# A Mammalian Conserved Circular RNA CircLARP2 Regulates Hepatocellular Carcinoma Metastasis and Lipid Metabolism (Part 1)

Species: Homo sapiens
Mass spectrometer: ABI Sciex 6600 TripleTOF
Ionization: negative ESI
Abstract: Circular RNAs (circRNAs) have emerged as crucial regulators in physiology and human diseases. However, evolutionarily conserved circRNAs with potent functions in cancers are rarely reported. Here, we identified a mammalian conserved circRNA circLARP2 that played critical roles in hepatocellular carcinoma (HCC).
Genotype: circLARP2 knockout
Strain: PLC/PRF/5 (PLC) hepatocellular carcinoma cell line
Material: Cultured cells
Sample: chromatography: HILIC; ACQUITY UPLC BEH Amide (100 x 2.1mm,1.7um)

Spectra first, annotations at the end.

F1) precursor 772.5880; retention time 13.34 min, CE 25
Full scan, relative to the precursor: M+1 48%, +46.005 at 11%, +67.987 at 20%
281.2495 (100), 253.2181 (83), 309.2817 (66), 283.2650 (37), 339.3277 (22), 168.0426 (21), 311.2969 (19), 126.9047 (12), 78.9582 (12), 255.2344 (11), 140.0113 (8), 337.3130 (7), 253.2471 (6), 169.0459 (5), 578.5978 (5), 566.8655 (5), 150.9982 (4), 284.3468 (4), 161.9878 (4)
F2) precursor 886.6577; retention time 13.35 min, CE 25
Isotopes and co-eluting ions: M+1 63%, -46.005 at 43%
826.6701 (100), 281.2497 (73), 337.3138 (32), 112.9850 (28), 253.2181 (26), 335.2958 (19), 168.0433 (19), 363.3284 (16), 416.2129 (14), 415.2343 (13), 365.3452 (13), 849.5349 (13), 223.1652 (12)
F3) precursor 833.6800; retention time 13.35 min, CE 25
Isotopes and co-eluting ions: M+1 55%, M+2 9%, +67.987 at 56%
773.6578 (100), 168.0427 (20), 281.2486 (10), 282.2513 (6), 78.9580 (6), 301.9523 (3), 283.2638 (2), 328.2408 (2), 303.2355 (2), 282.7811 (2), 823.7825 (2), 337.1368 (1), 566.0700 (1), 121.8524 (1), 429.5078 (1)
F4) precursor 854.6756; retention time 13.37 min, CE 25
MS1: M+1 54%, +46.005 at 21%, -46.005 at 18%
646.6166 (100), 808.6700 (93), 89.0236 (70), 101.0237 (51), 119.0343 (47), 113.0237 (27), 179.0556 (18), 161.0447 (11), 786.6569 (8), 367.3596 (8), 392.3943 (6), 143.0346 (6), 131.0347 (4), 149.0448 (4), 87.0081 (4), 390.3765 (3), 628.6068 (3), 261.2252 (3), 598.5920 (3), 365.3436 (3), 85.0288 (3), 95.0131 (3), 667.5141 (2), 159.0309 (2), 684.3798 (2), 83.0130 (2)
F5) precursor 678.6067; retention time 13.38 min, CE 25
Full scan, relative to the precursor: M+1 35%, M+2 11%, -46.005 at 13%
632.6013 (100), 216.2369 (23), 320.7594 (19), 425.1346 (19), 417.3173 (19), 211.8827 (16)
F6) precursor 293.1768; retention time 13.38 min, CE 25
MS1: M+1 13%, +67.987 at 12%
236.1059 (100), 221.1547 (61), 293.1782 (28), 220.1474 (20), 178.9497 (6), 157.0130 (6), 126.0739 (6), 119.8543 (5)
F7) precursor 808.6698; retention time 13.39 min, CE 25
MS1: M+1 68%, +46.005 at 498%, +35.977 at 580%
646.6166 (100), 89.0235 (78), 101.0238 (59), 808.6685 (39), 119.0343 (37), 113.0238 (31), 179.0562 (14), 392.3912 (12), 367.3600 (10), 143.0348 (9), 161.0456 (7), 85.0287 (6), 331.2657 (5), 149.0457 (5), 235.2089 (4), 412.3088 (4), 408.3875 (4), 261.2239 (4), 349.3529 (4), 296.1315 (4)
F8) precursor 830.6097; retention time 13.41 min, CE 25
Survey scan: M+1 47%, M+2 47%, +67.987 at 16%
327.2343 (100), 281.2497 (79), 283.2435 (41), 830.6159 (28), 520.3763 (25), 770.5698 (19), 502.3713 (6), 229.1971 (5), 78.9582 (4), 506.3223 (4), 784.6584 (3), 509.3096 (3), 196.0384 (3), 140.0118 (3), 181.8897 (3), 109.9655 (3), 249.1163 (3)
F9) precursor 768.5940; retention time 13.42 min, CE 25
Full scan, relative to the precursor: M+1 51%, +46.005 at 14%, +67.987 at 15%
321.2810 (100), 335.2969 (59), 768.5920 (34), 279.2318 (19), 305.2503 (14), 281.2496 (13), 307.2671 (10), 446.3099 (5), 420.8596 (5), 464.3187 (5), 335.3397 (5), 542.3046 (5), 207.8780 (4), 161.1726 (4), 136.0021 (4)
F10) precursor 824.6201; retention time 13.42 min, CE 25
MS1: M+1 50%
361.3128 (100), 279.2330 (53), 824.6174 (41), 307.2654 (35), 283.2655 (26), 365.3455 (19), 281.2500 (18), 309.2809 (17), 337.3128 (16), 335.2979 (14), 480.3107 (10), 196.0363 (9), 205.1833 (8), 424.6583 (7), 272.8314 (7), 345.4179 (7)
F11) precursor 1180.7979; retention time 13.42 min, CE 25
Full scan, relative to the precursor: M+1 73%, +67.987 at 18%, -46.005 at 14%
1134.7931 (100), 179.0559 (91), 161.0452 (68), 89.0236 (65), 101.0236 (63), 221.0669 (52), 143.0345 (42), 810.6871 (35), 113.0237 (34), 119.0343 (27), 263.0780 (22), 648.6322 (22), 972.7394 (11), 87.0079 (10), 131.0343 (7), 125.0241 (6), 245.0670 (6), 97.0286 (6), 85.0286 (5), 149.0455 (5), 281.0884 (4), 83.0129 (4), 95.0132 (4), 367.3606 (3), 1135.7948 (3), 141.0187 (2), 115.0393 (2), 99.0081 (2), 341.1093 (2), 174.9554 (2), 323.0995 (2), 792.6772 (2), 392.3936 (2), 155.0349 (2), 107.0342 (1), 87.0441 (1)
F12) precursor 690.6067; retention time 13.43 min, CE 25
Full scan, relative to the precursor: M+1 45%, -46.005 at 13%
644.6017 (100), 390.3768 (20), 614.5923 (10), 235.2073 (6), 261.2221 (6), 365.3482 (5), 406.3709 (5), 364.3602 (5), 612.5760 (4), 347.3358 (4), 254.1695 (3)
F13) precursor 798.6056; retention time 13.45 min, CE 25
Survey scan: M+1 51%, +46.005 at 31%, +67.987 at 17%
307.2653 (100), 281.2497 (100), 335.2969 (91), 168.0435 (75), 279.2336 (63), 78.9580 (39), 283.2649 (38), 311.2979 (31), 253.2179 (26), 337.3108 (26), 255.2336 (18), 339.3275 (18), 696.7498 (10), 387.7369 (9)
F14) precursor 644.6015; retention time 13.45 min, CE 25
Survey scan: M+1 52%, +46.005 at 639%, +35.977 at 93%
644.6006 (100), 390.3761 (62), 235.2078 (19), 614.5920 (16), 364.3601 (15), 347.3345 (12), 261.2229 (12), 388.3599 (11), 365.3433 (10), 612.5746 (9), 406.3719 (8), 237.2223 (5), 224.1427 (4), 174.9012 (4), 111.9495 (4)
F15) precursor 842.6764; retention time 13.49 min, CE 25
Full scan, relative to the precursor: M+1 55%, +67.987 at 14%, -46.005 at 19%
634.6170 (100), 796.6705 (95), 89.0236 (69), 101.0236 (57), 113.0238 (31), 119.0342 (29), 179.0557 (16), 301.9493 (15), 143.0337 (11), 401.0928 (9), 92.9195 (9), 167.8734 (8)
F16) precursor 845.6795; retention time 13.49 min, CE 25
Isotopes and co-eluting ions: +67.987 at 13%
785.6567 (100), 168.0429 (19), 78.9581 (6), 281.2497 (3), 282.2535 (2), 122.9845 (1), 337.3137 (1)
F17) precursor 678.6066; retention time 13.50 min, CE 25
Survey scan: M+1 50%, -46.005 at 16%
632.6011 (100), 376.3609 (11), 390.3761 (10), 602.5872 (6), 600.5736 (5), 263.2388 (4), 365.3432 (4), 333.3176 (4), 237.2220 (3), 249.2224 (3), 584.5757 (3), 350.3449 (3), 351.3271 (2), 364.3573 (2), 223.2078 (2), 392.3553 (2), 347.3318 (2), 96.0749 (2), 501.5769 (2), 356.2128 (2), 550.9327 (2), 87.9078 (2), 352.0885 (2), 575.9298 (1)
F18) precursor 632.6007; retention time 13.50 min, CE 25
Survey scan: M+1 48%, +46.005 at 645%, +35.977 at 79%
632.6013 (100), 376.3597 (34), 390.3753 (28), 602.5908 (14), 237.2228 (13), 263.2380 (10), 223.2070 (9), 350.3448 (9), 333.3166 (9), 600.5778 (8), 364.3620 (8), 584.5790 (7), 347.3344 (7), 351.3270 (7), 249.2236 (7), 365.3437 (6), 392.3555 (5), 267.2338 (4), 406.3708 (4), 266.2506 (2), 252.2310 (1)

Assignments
F1 (772.5880): [M-H]- of PE 38:1, C43H84NO8P (rule-based lipid annotation). Only the total of carbons and double bonds is known.
Fragment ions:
  140.0113 C2H7NO4P-
  168.0426 C4H11NO4P-
  253.2181 C16H29O2-
  255.2344 C16H31O2-
  281.2495 C18H33O2-
  283.2650 C18H35O2-
  309.2817 C20H37O2-
  311.2969 C20H39O2-
  337.3130 C22H41O2-
  339.3277 C22H43O2-
F2 (886.6577): Composition C49H93NO10P-; not identified further. Class: Glycerophospholipids.
Fragment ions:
  168.0433 C4H11NO4P-
  253.2181 C16H29O2-
  281.2497 C18H33O2-
  335.2958 C22H39O2-
  363.3284 C24H43O2-
  416.2129 C24H33O4P-•
F3 (833.6800): Lipid: SM 40:0;O2 (C45H93N2O6P, [M+HCOO]-).
Fragment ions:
  168.0427 C4H11NO4P-
  281.2486 C18H33O2-
  773.6578 C44H90N2O6P- (C2H4O2 lost)
F4 (854.6756): Composition C49H92NO10-; not identified further. Estimated probability 1.00.
Fragment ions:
  131.0347 C5H7O4-
  143.0346 C6H7O4-
  179.0556 C6H11O6-
  367.3596 C24H47O2-
  646.6166 C42H80NO3-
  808.6700 C48H90NO8- (CH2O2 lost)
F5 (678.6067): Composition C42H80NO5-; not identified further.
Fragment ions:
  632.6013 C41H78NO3- (CH2O2 lost)
F6 (293.1768): Composition C17H25O4-; not identified further.
Fragment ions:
  220.1474 C14H20O2-•
  221.1547 C14H21O2- (C3H4O2 lost)
  236.1059 C13H16O4-•
  293.1782 C17H25O4- precursor
F7 (808.6698): [M-H]- of HexCer 42:2;O2, C48H91NO8.
Fragment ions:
  101.0238 C4H5O3-
  113.0238 C5H5O3-
  119.0343 C4H7O4-
  143.0348 C6H7O4-
  149.0457 C5H9O5-
  161.0456 C6H9O5-
  179.0562 C6H11O6-
  261.2239 C18H29O-
  331.2657 C22H35O2-
  367.3600 C24H47O2-
  392.3912 C26H50NO-
  412.3088 C23H42NO5-
  646.6166 C42H80NO3- (C6H10O5 lost)
  808.6685 C48H90NO8- precursor
F8 (830.6097): Ion C49H85NO7P-, likely [M-H]- of C49H86NO7P; structure open. Class: Glycerophospholipids.
Fragment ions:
  229.1971 C17H25-
  281.2497 C18H33O2-
  283.2435 C21H31-
  327.2343 C22H31O2-
  830.6159 C49H85NO7P- precursor
F9 (768.5940): Ion C44H83NO7P-, likely [M-H]- of C44H84NO7P; structure open.
Fragment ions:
  281.2496 C18H33O2-
  305.2503 C20H33O2-
  321.2810 C21H37O2-
  335.2969 C22H39O2-
  768.5920 C44H83NO7P- precursor
F10 (824.6201): Ion C47H87NO8P-, likely [M-H]- of C47H88NO8P; structure open.
Fragment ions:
  279.2330 C18H31O2-
  281.2500 C18H33O2-
  283.2655 C18H35O2-
  307.2654 C20H35O2-
  309.2809 C20H37O2-
  337.3128 C22H41O2-
  361.3128 C24H41O2-
  480.3107 C23H47NO7P-
  824.6174 C47H87NO8P- precursor
F11 (1180.7979): Composition C61H114NO20-; not identified further. Class: Sphingolipids.
Fragment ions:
  125.0241 C6H5O3-
  143.0345 C6H7O4-
  149.0455 C5H9O5-
  161.0452 C6H9O5-
  179.0559 C6H11O6-
  221.0669 C8H13O7-
  245.0670 C10H13O7-
  263.0780 C10H15O8-
  281.0884 C10H17O9-
  810.6871 C48H92NO8-
  972.7394 C54H102NO13-
  1134.7931 C60H112NO18- (CH2O2 lost)
F12 (690.6067): Composition C43H80NO5-; not identified further. Estimated probability 1.00.
Fragment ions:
  235.2073 C16H27O-
  364.3602 C24H46NO-
  406.3709 C26H48NO2-
  644.6017 C42H78NO3- (CH2O2 lost)
F13 (798.6056): Ion C45H85NO8P-, likely [M-H]- of C45H86NO8P; structure open. Class: Glycerophospholipids.
Fragment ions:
  168.0435 C4H11NO4P-
  253.2179 C16H29O2-
  255.2336 C16H31O2-
  279.2336 C18H31O2-
  281.2497 C18H33O2-
  283.2649 C18H35O2-
  307.2653 C20H35O2-
  335.2969 C22H39O2-
  339.3275 C22H43O2-
F14 (644.6015): Composition C42H78NO3-; not identified further.
Fragment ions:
  235.2078 C16H27O-
  237.2223 C16H29O-
  261.2229 C18H29O-
  364.3601 C24H46NO-
  365.3433 C24H45O2-
  388.3599 C26H46NO-
  390.3761 C26H48NO-
  612.5746 C41H74NO2- (CH4O lost)
  644.6006 C42H78NO3- precursor
F15 (842.6764): Composition C48H92NO10-; not identified further. Estimated probability 0.99.
Fragment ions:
  113.0238 C5H5O3-
  179.0557 C6H11O6-
  634.6170 C41H80NO3-
  796.6705 C47H90NO8- (CH2O2 lost)
F16 (845.6795): Lipid: SM 41:1;O2 (C46H93N2O6P, [M+HCOO]-). Sum composition; the individual chains are not resolved.
Fragment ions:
  168.0429 C4H11NO4P-
  785.6567 C45H90N2O6P- (C2H4O2 lost)
F17 (678.6066): Composition C42H80NO5-; not identified further. Class: Sphingolipids.
Fragment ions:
  390.3761 C26H48NO-
  600.5736 C40H74NO2- (C2H6O3 lost)
  632.6011 C41H78NO3- (CH2O2 lost)
F18 (632.6007): Composition C41H78NO3-; not identified further. Class: Sphingolipids.
Fragment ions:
  223.2070 C15H27O-
  237.2228 C16H29O-
  249.2236 C17H29O-
  263.2380 C18H31O-
  266.2506 C17H32NO-
  267.2338 C17H31O2-
  333.3166 C23H41O-
  350.3448 C23H44NO-
  351.3270 C23H43O2-
  365.3437 C24H45O2-
  376.3597 C25H46NO-
  390.3753 C26H48NO-
  392.3555 C25H46NO2-
  406.3708 C26H48NO2-
  584.5790 C40H74NO- (CH4O2 lost)
  602.5908 C40H76NO2- (CH2O lost)
  632.6013 C41H78NO3- precursor
